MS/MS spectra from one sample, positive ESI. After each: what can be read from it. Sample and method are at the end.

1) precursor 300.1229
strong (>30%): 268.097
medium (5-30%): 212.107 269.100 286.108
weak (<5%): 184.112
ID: Likely formula C17H17NO4 ([M+H]+, ion C17H18NO4+). Estimated probability 1.00. tR 5.6 min.
Candidates for C17H17NO4 [M+H]+, with the chance of each: COC(=O)c1cc2cc3c4c(c2oc1=O)CCCN4CCC3 (in silico) (0.20) | other (0.80)

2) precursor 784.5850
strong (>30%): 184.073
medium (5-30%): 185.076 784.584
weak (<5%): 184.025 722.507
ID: Likely formula C44H82NO8P ([M+H]+, ion C44H83NO8P+). Likely class: Glycerophospholipids. Estimated probability 0.92. tR 8.7 min.

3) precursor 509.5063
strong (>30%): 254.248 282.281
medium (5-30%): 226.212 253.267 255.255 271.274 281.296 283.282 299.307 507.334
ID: Likely formula C32H64N2O2 ([M+H]+, ion C32H65N2O2+). Estimated probability 0.94. tR 11.2 min.
Candidates for C32H64N2O2 [M+H]+, with the chance of each: N-[2-(tetradecanoylamino)ethyl]hexadecanamide, CCCCCCCCCCCCCCCC(=O)NCCNC(=O)CCCCCCCCCCCCC (0.50) | other (0.50)

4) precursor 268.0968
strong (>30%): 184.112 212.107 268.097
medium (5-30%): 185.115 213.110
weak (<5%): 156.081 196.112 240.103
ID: The ion is C16H14NO3+. Estimated probability 0.99. tR 6.1 min.

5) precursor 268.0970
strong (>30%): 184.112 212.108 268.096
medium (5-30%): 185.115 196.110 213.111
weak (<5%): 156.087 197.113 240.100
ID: The ion is C16H14NO3+. Likely class: Coumarins and derivatives. Estimated probability 0.99. tR 5.7 min.
Candidates for C16H15NO4 [M+H-H2O]+, with the chance of each: Coumarin 343, O=C(O)c1cc2cc3c4c(c2oc1=O)CCCN4CCC3 (0.30) | other (0.70)

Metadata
Instrument: maXis
Preparation in this study: Standard ethanol extraction; C18 reversed-phase UHPLC on a Bruker maXis Impact, positive-mode LC-MS/MS.
Extract: ethanol
Run type: standard
Method: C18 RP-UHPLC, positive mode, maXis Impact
Material: standard mix
Project: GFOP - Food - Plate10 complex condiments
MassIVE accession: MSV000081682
